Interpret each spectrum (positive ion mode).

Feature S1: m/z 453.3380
(95.0862 70) [C7H11+] (107.0861 45) [C8H11+] (109.1017 61) [C8H13+] (119.0859 44) [C9H11+] (121.1016 47) [C9H13+] (145.1014 41) [C11H13+] (159.1171 53) [C12H15+] (161.1327 40) [C12H17+] (173.1327 45) [C13H17+] (187.1483 55) [C14H19+] (189.1641 46) [C14H21+] (201.1640 47) [C15H21+] (203.1797 41) [C15H23+] (453.3380 100) [C30H45O3+ (precursor)]
Identity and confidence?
Composition C30H45O3+; not identified further. Confidence 1.00. RT 7.8 min.

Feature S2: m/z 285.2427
(81.0705 84) [C6H9+] (83.0862 70) [C6H11+] (93.0705 34) [C7H9+ loss of C10H24O3] (95.0861 100) [C7H11+ loss of C10H22O3] (97.1017 76) [C7H13+ loss of C10H20O3] (107.0860 33) [C8H11+ loss of C9H22O3] (109.1016 52) [C8H13+ loss of C9H20O3] (121.1015 70) [C9H13+ loss of C8H20O3] (133.1014 42) [C10H13+ loss of C7H20O3] (135.1170 72) [C10H15+ loss of C7H18O3] (147.1169 39) [C11H15+ loss of C6H18O3] (161.1326 37) (217.1952 79) [C16H25+ loss of CH8O3] (235.2057 54) [C16H27O+ loss of CH6O2]
Best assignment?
Composition C17H33O3+; not identified further. Likely class: Fatty Acyls. Confidence 1.00. RT 7.9 min.

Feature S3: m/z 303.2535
(81.0705 62) [C6H9+] (83.0862 58) [C6H11+] (95.0861 80) [C7H11+] (97.1017 73) [C7H13+] (109.1016 44) [C8H13+ loss of C9H22O4] (111.1172 34) [C8H15+ loss of C9H20O4] (121.1015 62) [C9H13+ loss of C8H22O4] (133.1014 36) [C10H13+ loss of C7H22O4] (135.1170 66) [C10H15+ loss of C7H20O4] (147.1169 33) [C11H15+ loss of C6H20O4] (161.1326 33) [C12H17+ loss of C5H18O4] (217.1953 100) [C16H25+ loss of CH10O4] (235.2057 90) [C16H27O+ loss of CH8O3] (253.2163 40) [C16H29O2+ loss of CH6O2]
What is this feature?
Likely formula C17H34O4 ([M+H]+, ion C17H35O4+). Confidence 0.99. RT 7.9 min.
Structure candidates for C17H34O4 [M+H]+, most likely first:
methyl 10,16-dihydroxyhexadecanoate, COC(=O)CCCCCCCCC(O)CCCCCCO: 0.28
methyl 9,16-dihydroxyhexadecanoate, COC(=O)CCCCCCCC(O)CCCCCCCO: 0.14
methyl 7,16-dihydroxyhexadecanoate, COC(=O)CCCCCC(O)CCCCCCCCCO: 0.04
methyl 8,16-dihydroxyhexadecanoate, COC(=O)CCCCCCC(O)CCCCCCCCO: 0.03
not listed: 0.51

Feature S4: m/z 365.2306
(81.0706 2) [C6H9+] (93.0705 2) [C7H9+] (95.0861 2) [C7H11+] (99.0809 2) [C6H11O+] (105.0705 1) [C8H9+] (107.0859 1) [C8H11+] (109.1016 1) [C8H13+] (131.0859 1) [C10H11+] (210.1500 1) (249.1124 1) (329.2109 2) (333.2538 2) (347.2211 3) [C19H32NaO4+ loss of H2O] (365.2298 100) [C19H34NaO5+ (precursor)]
Annotation?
Composition C19H34NaO5+; not identified further. This ion alone may not settle the call. Confidence 0.93. RT 7.9 min.

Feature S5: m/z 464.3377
(81.0705 12) [C6H9+] (90.0556 39) [C3H8NO2+] (95.0861 12) [C7H11+] (105.0705 47) [C8H9+] (109.1017 13) [C8H13+] (164.1072 68) (215.1797 14) [C16H23+] (321.2579 24) [C24H33+ loss of C3H13NO5] (339.2687 38) [C24H35O+ loss of C3H11NO4] (350.2330 16) (411.3308 12) (428.3169 100) [C27H42NO3+ loss of 2 H2O] (446.3324 14) (464.3368 59) [C27H46NO5+ (precursor)]
Identity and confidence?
C27H45NO5, [M+H]+: Ala-DCA or an isomer (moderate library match). OC1CC2C(CCC3CC(O)CCC32C)C2CCC(C(C)CCC(=O)NC(C)C(=O)O)C12C The spectrum does not separate it from Ala-HDCA (CC(NC(=O)CCC(C)C1CCC2C3CC(O)C4CC(O)CCC4(C)C3CCC12C)C(=O)O). RT 7.9 min.

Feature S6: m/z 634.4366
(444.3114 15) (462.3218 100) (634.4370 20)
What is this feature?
Unknown. RT 8.0 min.

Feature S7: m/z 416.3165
(81.0706 11) [C6H9+] (95.0861 11) [C7H11+] (107.0860 10) [C8H11+] (109.1017 11) [C8H13+] (121.1015 14) [C9H13+] (135.1171 30) [C10H15+] (147.1170 16) [C11H15+] (149.1327 10) [C11H17+] (161.1327 17) [C12H17+] (175.1484 9) [C13H19+] (321.2580 9) [C24H33+ loss of C2H9NO3] (339.2684 20) [C24H35O+ loss of C2H7NO2] (357.2791 100) [C24H37O2+ loss of C2H5NO] (416.3177 12) [C26H42NO3+ (precursor)]
Best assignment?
Composition C26H42NO3+; not identified further. Likely class: Steroids and steroid derivatives. Confidence 0.96. RT 8.0 min.

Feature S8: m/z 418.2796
(125.0964 19) [C8H13O+] (133.1014 10) [C10H13+] (151.1120 11) [C10H15O+] (153.0912 28) [C9H13O2+] (203.1279 36) [C10H19O4+] (287.2007 39) [C19H27O2+ loss of C2H13NO5] (305.2113 46) [C19H29O3+ loss of C2H11NO4] (315.1957 36) [C20H27O3+ loss of CH13NO4] (333.2062 100) [C20H29O4+ loss of CH11NO3] (337.2374 16) [C20H33O4+ loss of CH7NO3] (351.2168 38) [C20H31O5+ loss of CH9NO2] (365.2325 84) [C21H33O5+ loss of 2 H2O + NH3] (382.2956 10) (383.2433 24) [C21H35O6+ loss of H2O + NH3]
Which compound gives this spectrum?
Likely formula C21H36O7 ([M+NH4]+, ion C21H40NO7+). Confidence 0.95. RT 8.0 min.

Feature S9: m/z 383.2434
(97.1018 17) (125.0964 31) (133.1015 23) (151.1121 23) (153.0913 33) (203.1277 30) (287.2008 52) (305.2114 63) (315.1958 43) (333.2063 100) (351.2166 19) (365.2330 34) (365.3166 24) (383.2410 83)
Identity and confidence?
No annotation. RT 8.0 min.

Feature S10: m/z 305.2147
(81.0706 8) [C6H9+] (83.0862 14) [C6H11+] (93.0705 3) (95.0498 4) (95.0861 7) [C7H11+] (97.1018 11) [C7H13+] (107.0861 4) (109.1017 5) [C8H13+ loss of C8H20O3S] (111.1173 3) (121.1016 5) [C9H13+ loss of C7H20O3S] (123.1172 4) (135.1170 3) (259.2092 4) (287.2042 100) [C16H31O2S+ loss of H2O]
Annotation?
Composition C16H33O3S+; not identified further. Confidence 0.96. RT 8.0 min.

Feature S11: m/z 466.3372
(75.0271 100) [C3H7S+] (92.0535 27) [C3H10NS+] (107.0860 10) [C8H11+] (121.1016 9) [C9H13+] (135.1171 11) [C10H15+] (147.1170 8) [C11H15+] (161.1328 7) [C12H17+] (174.0948 7) [C8H16NOS+] (215.1797 8) [C16H23+] (321.2581 13) [C24H33+ loss of C3H15NO3S] (339.2687 26) [C24H35O+ loss of C3H13NO2S] (400.3210 8) [C26H42NO2+ loss of CH6OS] (430.3143 63) [C27H44NOS+ loss of 2 H2O] (448.3249 89) [C27H46NO2S+ loss of H2O]
Identity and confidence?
Likely formula C27H47NO3S ([M+H]+, ion C27H48NO3S+). Likely class: Steroids and steroid derivatives. Confidence 0.83. RT 8.0 min.
Structure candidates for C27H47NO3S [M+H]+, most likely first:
CSCCNC(=O)CCC(C)C1CCC2C3CCC4CC(O)CCC4(C)C3CC(O)C12C: 0.16
CSCCNC(=O)CCC(C)C1CCC2C3C(O)CC4CC(O)CCC4(C)C3CCC12C: 0.11
CSCCNC(=O)CCC(C)C1CCC2C3CC(O)C4CC(O)CCC4(C)C3CCC12C (in silico): 0.03
not listed: 0.70

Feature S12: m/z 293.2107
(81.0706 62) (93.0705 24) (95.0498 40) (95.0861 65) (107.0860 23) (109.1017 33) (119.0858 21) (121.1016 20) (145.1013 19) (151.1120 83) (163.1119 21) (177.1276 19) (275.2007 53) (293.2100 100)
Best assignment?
No annotation. RT 8.1 min.

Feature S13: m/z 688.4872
(103.0759 13) [C5H11O2+] (117.0915 11) [C6H13O2+] (131.0706 100) [C6H11O3+] (175.1332 4) [C9H19O3+] (189.1124 6) [C9H17O4+]
Which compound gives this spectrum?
Likely formula C33H66O13 ([M+NH4]+, ion C33H70NO13+). Confidence 0.98. RT 8.1 min.
Structure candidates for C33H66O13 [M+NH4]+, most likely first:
CC(O)COC(C)COC(C)COC(C)COC(C)COC(C)COC(C)COC(C)COC(C)COC(C)COC(C)C(=O)O (in silico): 0.12
CC(O)COC(C)COC(C)COC(C)COC(C)COC(C)COC(C)COC(C)COC(C)COC(C)COCCC(=O)O: 0.06
not listed: 0.82

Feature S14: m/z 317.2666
(81.0705 49) [C6H9+] (83.0862 85) [C6H11+] (95.0861 55) [C7H11+] (97.1017 100) [C7H13+] (109.1016 40) [C8H13+] (111.1172 53) [C8H15+] (121.1015 27) [C9H13+ loss of C9H24O4] (123.1171 23) [C9H15+ loss of C9H22O4] (133.1014 36) [C10H13+ loss of C8H24O4] (147.1170 31) [C11H15+ loss of C7H22O4] (161.1326 33) [C12H17+ loss of C6H20O4] (175.1483 24) (245.2265 75) [C18H29+ loss of H8O4] (263.2370 66) [C18H31O+ loss of 3 H2O]
Identity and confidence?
Likely formula C18H36O4 ([M+H]+, ion C18H37O4+). Confidence 1.00. RT 8.1 min.

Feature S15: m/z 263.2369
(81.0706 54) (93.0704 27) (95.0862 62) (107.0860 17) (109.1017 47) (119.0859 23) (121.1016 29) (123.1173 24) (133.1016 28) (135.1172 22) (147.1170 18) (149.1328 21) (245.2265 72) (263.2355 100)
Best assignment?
Not annotated. RT 8.1 min.

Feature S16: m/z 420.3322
(81.0706 14) [C6H9+] (95.0861 17) [C7H11+] (102.0555 10) [C4H8NO2+] (114.0554 14) [C5H8NO2+] (156.0658 14) [C7H10NO3+] (174.0764 13) [C7H12NO4+] (270.2794 10) [C17H36NO+ loss of C5H10O5] (294.2795 25) [C19H36NO+ loss of C3H10O5] (312.2901 59) [C19H38NO2+ loss of C3H8O4] (336.2900 14) [C21H38NO2+ loss of CH8O4] (356.2250 10) (366.3008 26) [C22H40NO3+ loss of 3 H2O] (384.3112 79) [C22H42NO4+ loss of 2 H2O] (402.3219 100) [C22H44NO5+ loss of H2O]
What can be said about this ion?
Likely formula C22H45NO6 ([M+H]+, ion C22H46NO6+). Confidence 0.99. RT 8.1 min.
Structure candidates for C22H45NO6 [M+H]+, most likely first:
5-amino-1,2,3,4,22-pentahydroxydocosan-6-one, NC(C(=O)CCCCCCCCCCCCCCCCO)C(O)C(O)C(O)CO: 0.07
3,4,5,6-tetrahydroxy-2-(3-hydroxyhexadecylamino)hexanal, CCCCCCCCCCCCCC(O)CCNC(C=O)C(O)C(O)C(O)CO: 0.07
CCCCCCCCCCCCCC(O)CCC1(O)OC(CO)C(O)C(O)C1N: 0.03
not listed: 0.83

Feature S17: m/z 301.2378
(81.0706 39) [C6H9+] (95.0861 47) [C7H11+] (97.1018 15) [C7H13+] (107.0861 13) [C8H11+ loss of C9H22O4] (109.1017 52) [C8H13+ loss of C9H20O4] (121.1015 16) [C9H13+ loss of C8H20O4] (123.1172 24) [C9H15+ loss of C8H18O4] (125.0964 14) [C8H13O+ loss of C9H20O3] (133.1014 11) [C10H13+ loss of C7H20O4] (135.1171 15) [C10H15+ loss of C7H18O4] (215.1797 24) [C16H23+ loss of CH10O4] (233.1902 29) [C16H25O+ loss of CH8O3] (251.2008 100) [C16H27O2+ loss of CH6O2] (269.2113 24) [C16H29O3+ loss of CH4O]
Which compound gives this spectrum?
Likely formula C17H32O4 ([M+H]+, ion C17H33O4+). Likely class: Fatty Acyls. Confidence 0.99. RT 8.2 min.
Structure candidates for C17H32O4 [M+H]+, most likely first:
methyl 16-hydroxy-9-oxohexadecanoate, COC(=O)CCCCCCCC(=O)CCCCCCCO: 0.32
16-methoxy-16-oxohexadecanoic acid, COC(=O)CCCCCCCCCCCCCCC(=O)O: 0.03
methyl 16-hydroxy-8-oxohexadecanoate, COC(=O)CCCCCCC(=O)CCCCCCCCO: 0.03
not listed: 0.62

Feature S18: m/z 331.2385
(81.0705 4) [C6H9+] (95.0861 3) (121.1015 3) (129.0702 8) [C10H9+] (130.0654 98) [C9H8N+] (132.0810 9) [C9H10N+ loss of C11H21NO2] (156.0810 100) [C11H10N+ loss of C9H21NO2] (174.0916 51) [C11H12NO+ loss of C9H19NO] (191.1181 30) [C11H15N2O+ loss of C9H16O] (263.2006 4) [C17H27O2+ loss of C3H4N2] (295.2271 5) (313.2275 16) [C20H29N2O+ loss of H2O] (331.2364 15) [C20H31N2O2+ (precursor)]
What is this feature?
Best ion formula, uncertain: C20H31N2O2+. Confidence 0.72. RT 8.3 min.

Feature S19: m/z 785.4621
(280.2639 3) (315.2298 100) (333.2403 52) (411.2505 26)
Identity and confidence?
Not annotated. RT 8.3 min.

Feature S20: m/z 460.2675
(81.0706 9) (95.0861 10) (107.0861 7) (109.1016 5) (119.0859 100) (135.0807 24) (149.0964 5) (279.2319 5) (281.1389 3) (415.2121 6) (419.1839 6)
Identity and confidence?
Unassigned. RT 8.3 min.

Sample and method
Species: Mus musculus
Acquired on: Q Exactive
Study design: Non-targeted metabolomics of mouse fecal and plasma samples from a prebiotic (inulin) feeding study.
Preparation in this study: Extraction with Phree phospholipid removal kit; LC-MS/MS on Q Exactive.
Extract: Phree phospholipid removal kit
Treatment: inulin prebiotic
Material: feces
Title: Plasma and Fecal Samples
Repository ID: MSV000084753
